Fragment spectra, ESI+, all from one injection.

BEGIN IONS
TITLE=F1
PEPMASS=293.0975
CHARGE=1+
114.054 28 C5H8NO2+
132.065 264 C5H10NO3+
160.060 999 C6H10NO4+
161.063 59
247.093 49 C9H15N2O6+ (loss of CH2O2)
293.098 363 C10H17N2O8+ precursor
END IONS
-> Putatively EDTA (C10H16N2O8, [M+H]+): O=C(O)CN(CCN(CC(=O)O)CC(=O)O)CC(=O)O. Compound class: Organic acids and derivatives / Carboxylic acids and derivatives. Retention time: 0.3 min.

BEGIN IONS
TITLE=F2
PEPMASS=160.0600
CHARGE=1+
86.058 58 C4H8NO+ (loss of C2H2O3)
114.056 286
132.008 61
132.041 56
132.067 463 C5H10NO3+ (loss of CO)
160.061 999 C6H10NO4+ precursor
END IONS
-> Composition C6H10NO4+; not identified further. Class: Carboxylic acids and derivatives. Possibly formed in the source. Retention time: 0.3 min.

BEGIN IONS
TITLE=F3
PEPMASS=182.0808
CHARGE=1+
91.053 25 C7H7+ (loss of C2H5NO3)
119.049 67 C8H7O+ (loss of CH5NO2)
123.043 212 C7H7O2+ (loss of C2H5NO)
124.047 26
136.075 917 C8H10NO+ (loss of CH2O2)
137.076 70
147.044 133 C9H7O2+ (loss of H2O + NH3)
165.055 999 C9H9O3+ (loss of NH3)
166.054 65
182.081 550 C9H12NO3+ precursor
END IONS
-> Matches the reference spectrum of Tyrosine. Formula C9H11NO3, ion [M+H]+, structure NC(Cc1ccc(O)cc1)C(=O)O. Stereochemistry is not determined. Class: Organic acids and derivatives / Carboxylic acids and derivatives. Retention time: 0.4 min.

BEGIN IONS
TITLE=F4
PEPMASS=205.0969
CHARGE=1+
118.064 29 C8H8N+ (loss of C3H5NO2)
132.081 28 C9H10N+ (loss of C2H3NO2)
144.077 39
146.060 149 C9H8NO+ (loss of C2H5NO)
159.093 34
170.058 24 C11H8NO+ (loss of H2O + NH3)
188.070 999 C11H10NO2+ (loss of NH3)
189.075 86
205.097 122 C11H13N2O2+ precursor
END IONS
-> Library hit: Tryptophan; C11H12N2O2; [M+H]+; NC(Cc1c[nH]c2ccccc12)C(=O)O. The spectrum does not separate it from O=C(O)CNCc1c[nH]c2ccccc12. Belongs to Organoheterocyclic compounds / Indoles and derivatives. Retention time: 1.3 min.

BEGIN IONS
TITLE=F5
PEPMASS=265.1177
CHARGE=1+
83.060 59
91.057 73
130.050 999 C5H8NO3+
131.048 121
136.077 70
147.077 291 C5H11N2O3+
219.115 61
220.095 61
247.105 96 C13H15N2O3+ (loss of H2O)
248.091 182 C13H14NO4+ (loss of NH3)
END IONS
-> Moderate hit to Phenylacetylglutamine, NC(=O)CCC(NC(=O)Cc1ccccc1)C(=O)O; C13H16N2O4 as [M+H]+. The formula is firmer than the structure. Belongs to Organic acids and derivatives / Carboxylic acids and derivatives. Retention time: 2.2 min.

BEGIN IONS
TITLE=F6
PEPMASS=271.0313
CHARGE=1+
108.044 105 C6H6NO+
116.027 22 C3H6N3S+
156.011 999 C6H6NO2S+
157.014 85
158.008 25 C6H8NS2+
271.032 433 C9H11N4O2S2+ precursor
END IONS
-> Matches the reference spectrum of sulfamethizole. Formula C9H10N4O2S2, ion [M+H]+, structure Cc1nnc(NS(=O)(=O)c2ccc(N)cc2)s1. Belongs to Benzenoids / Benzene and substituted derivatives. Retention time: 2.5 min.

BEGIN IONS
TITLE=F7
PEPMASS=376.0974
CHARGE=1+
149.073 999
150.078 97
179.028 282 C8H7N2OS+
181.070 206
182.074 85
198.072 93
211.024 81
227.993 81
228.033 626 C9H10NO4S+
337.945 90
END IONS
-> C17H17N3O5S, [M+H]+: COc1ccc2[nH]c(S(=O)Cc3ncc(C(=O)O)c(OC)c3C)nc2c1 or an isomer (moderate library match). Retention time: 2.6 min.

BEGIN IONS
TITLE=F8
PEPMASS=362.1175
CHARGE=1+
120.075 30 C3H10N3O2+
149.070 67 C8H9N2O+
150.089 180 C9H12NO+
151.099 112
168.102 173 C9H14NO2+
195.025 54 C13H7S+
214.056 66
298.154 113 C17H20N3O2+ (loss of O2S)
299.157 38
362.117 999 C17H20N3O4S+ precursor
END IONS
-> Best structure, with high confidence: Omeprazole sulfone, COc1ccc2nc(S(=O)(=O)Cc3ncc(C)c(OC)c3C)[nH]c2c1 (C17H19N3O4S, [M+H]+). Class: Benzimidazoles. Retention time: 3.0 min.
Chance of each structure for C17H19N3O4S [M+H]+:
- Omeprazole sulfone, COc1ccc2nc(S(=O)(=O)Cc3ncc(C)c(OC)c3C)[nH]c2c1, p=0.91
- something else, p=0.09

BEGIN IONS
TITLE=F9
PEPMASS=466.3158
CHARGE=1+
198.111 111
199.150 115
209.132 178 C16H17+
227.148 116
337.251 431 C24H33O+
412.286 999 C26H38NO3+ (loss of 3 H2O)
413.288 234
430.296 316 C26H40NO4+ (loss of 2 H2O)
448.298 140
466.320 150
END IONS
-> Formula C26H43NO6, ion [M+H]+. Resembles glycocholic acid (C(=O)(CCC(C)C1CCC2C3C(O)CC4CC(O)CCC4(C)C3CC(O)C12C)NCC(=O)O) but not peak for peak; possibly an isomer. Class: Steroids and steroid derivatives. Retention time: 3.4 min.

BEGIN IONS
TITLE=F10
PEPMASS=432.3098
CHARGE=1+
76.039 88 C2H6NO2+
158.079 77 C7H12NO3+
177.128 100 C12H17O+
238.144 80 C13H20NO3+
266.172 85 C15H24NO3+
304.188 77 C18H26NO3+
339.266 92 C24H35O+ (loss of C2H7NO3)
414.302 999 C26H40NO3+ (loss of H2O)
415.307 228
432.313 136 C26H42NO4+ precursor
END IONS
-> Composition C26H42NO4+; not identified further. Class: Steroids and steroid derivatives. Retention time: 3.7 min.

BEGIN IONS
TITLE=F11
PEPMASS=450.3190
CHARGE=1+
158.080 59 C7H12NO3+
189.164 26
201.162 78 C15H21+
321.256 58 C24H33+
339.267 167 C24H35O+
414.301 999 C26H40NO3+ (loss of 2 H2O)
415.303 218
416.303 47
432.308 316 C26H42NO4+ (loss of H2O)
433.315 71
END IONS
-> C26H43NO5, [M+H]+: Glycoursodeoxycholic acid or an isomer (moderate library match). CC(CCC(=O)NCC(=O)O)C1CCC2C3C(O)CC4CC(O)CCC4(C)C3CCC12C Could also be Glycohyodeoxycholic acid (CC(CCC(=O)NCC(=O)O)C1CCC2C3CC(O)C4CC(O)CCC4(C)C3CCC12C). Compound class: Lipids and lipid-like molecules / Steroids and steroid derivatives. Retention time: 3.7 min.

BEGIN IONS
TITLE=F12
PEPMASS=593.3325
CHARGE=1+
180.102 478 C10H14NO2+
181.104 50
303.170 999
304.174 200
305.182 52
343.163 49
468.252 138
469.255 51
470.265 45
593.333 149 C33H45N4O6+ precursor
END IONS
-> Ion C33H45N4O6+, likely [M+H]+ of C33H44N4O6; structure open. Class: Tetrapyrroles and derivatives. Retention time: 3.8 min.
Chance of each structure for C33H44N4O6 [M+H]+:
- Urobilinogen, CCC1=C(C)C(Cc2[nH]c(Cc3[nH]c(CC4NC(=O)C(C)=C4CC)c(C)c3CCC(=O)O)c(CCC(=O)O)c2C)NC1=O, p=0.47
- CCC1=C(C)C(Cc2[nH]c(Cc3[nH]c(CC4NC(=O)C(CC)=C4C)c(C)c3CCC(=O)O)c(CCC(=O)O)c2C)NC1=O, p=0.14
- something else, p=0.39

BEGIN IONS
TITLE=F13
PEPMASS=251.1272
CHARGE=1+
106.073 45
119.087 63
135.043 72 C8H7O2+
137.133 43 C10H17+
139.033 47
167.069 62 C9H11O3+ (loss of C5H8O)
209.117 999 C12H17O3+ (loss of C2H2O)
210.122 118
223.141 63
245.035 95
END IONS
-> Ion C14H19O4+, likely [M+H]+ of C14H18O4; structure open. Retention time: 3.8 min.

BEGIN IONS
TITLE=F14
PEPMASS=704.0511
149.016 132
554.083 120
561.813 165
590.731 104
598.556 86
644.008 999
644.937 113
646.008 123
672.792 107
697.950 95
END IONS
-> No annotation. Retention time: 3.9 min.

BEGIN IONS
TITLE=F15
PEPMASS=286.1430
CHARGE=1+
84.082 30 C5H10N+ tetrahydropyridinium (piperidine type)
112.074 38 C6H10NO+
115.054 18 C9H7+
135.043 83 C8H7O2+
143.044 22
171.045 23 C11H7O2+
173.058 22 C11H9O2+
201.055 466 C12H9O3+ (loss of C5H11N)
202.058 82
286.144 999 C17H20NO3+ precursor
END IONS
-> [M+H]+, C17H19NO3, O=C(C=CC=Cc1ccc2c(c1)OCO2)N1CCCCC1, Piperine [level 2]. Compound class: Alkaloids and derivatives. Retention time: 3.9 min.

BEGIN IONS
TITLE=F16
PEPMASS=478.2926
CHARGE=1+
163.151 66
198.062 71
216.069 71
337.272 999 C21H37O3+
337.313 81
338.281 385 C17H41NO3P+
365.204 73 C17H34O6P+
417.240 105 C21H38O6P+ (loss of C2H7NO)
460.283 147 C23H43NO6P+ (loss of H2O)
478.289 311 C23H45NO7P+ precursor
END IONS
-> Lipid: LPE 18:2 (C23H44NO7P, [M+H]+). Double-bond position and branching are not determined. Retention time: 4.2 min.

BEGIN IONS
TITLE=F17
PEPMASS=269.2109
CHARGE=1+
83.049 320 C5H7O+
121.100 594 C9H13+
131.084 226 C10H11+
186.219 245
203.021 170
215.179 151 C16H23+ (loss of 3 H2O)
233.169 292
251.200 999 C16H27O2+ (loss of H2O)
252.209 207
END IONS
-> Ion formula probably C16H29O3+. Retention time: 4.3 min.
Chance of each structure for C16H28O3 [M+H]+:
- Pseudopyronine A, CCCCCCC1=C(O)CC(CCCCC)OC1=O, p=0.08
- something else, p=0.92

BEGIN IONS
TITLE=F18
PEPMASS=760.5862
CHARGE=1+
184.072 999 C5H15NO4P+
184.107 92
185.072 109
208.093 72
229.042 85
458.289 68 C20H45NO8P+
483.307 66 C23H48O8P+
602.017 74
714.040 74
723.365 63
END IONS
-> phosphatidylcholine; PC 34:1; C42H82NO8P; [M+H]+. Retention time: 4.9 min.

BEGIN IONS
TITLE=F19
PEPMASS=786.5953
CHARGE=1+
184.073 999
185.073 70
384.384 58 C24H50NO2+
433.273 47
488.350 55 C26H51NO5P+
496.338 64 C24H51NO7P+
517.175 49
599.421 49
605.352 47
786.604 244 C44H85NO8P+ precursor
END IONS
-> Level 3: PC 36:2 | C44H84NO8P | [M+H]+. Retention time: 4.9 min.

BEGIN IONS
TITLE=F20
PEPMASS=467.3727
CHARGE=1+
224.065 114
279.230 114 C18H31O2+
389.337 210 C26H45O2+ (loss of C2H6O3)
391.367 119
413.341 400 C28H45O2+ (loss of 3 H2O)
431.352 999 C28H47O3+ (loss of 2 H2O)
432.352 122
447.349 277
449.220 129
449.363 184 C28H49O4+ (loss of H2O)
END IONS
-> Composition C28H51O5+; not identified further. Retention time: 5.1 min.
Chance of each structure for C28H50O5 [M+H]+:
- CC(C)C(C)CCC(C)C1CC(O)C2C3C(O)C(O)C4(O)CC(O)CCC4(C)C3CCC12C, p=0.14
- CC(CCC(C)C(C)(C)O)C1CCC2C3CC(O)C4(O)CC(O)CC(O)C4(C)C3CCC12C, p=0.05
- CC(C)C(C)CCC(C)C1CCC2C3CC(O)C4(O)CC(O)CC(O)C4(C)C3C(O)CC12C, p=0.05
- CC(C)C(C)CCC(C)C1CC(O)C2C3CC(O)C4(O)CC(O)CCC4(C)C3C(O)CC12C, p=0.04
- something else, p=0.72

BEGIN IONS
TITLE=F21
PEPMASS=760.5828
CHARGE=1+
134.859 34
184.073 999 C5H15NO4P+
185.075 60
197.133 24
423.169 23
434.269 23
440.125 25
544.403 24
594.977 25
760.592 331
END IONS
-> Fragments are those of a phosphatidylcholine. Mass fits PC 34:1, C42H82NO8P, as [M+H]+. Retention time: 5.4 min.

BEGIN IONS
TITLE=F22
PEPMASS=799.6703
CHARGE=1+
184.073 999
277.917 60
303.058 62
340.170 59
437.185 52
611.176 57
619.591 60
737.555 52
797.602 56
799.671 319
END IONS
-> Lipid: SM 41:2;O2 (C46H91N2O6P, [M+H]+). Retention time: 5.6 min.

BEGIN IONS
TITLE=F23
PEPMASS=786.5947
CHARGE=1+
184.073 999 C5H15NO4P+
185.075 63
786.604 455 C44H85NO8P+ precursor
END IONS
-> Composition C44H85NO8P+; not identified further. Class: Glycerophospholipids. Retention time: 5.6 min.

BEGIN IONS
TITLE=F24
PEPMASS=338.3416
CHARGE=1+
83.085 81 C6H11+
97.102 51 C7H13+
100.075 41 C5H10NO+
111.115 43 C8H15+
125.133 53 C9H17+
142.120 38
303.306 111 C22H39+ (loss of H2O + NH3)
304.308 44
321.315 168 C22H41O+ (loss of NH3)
338.342 999 C22H44NO+ precursor
END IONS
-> FA 22:1 amide, C22H43NO, [M+H]+ (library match). (fatty acid amide). Retention time: 5.9 min.

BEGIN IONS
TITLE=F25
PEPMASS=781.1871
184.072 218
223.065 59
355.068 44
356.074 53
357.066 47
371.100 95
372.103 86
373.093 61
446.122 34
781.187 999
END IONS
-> Unknown. Retention time: 6.4 min.

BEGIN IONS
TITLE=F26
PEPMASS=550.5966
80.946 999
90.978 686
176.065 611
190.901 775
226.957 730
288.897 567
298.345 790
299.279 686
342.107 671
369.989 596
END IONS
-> Not annotated. Retention time: 7.0 min.

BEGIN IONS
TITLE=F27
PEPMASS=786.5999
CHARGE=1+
158.964 175
184.072 999 C5H15NO4P+
185.073 68
216.909 64
226.952 88
234.895 66
351.182 61
352.896 72
647.976 66
786.610 224
END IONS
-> phosphatidylcholine; PC 36:2; C44H84NO8P; [M+H]+. Retention time: 7.5 min.

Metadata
Organism: Homo sapiens
MS platform: maXis
Study: DrugMetabolism
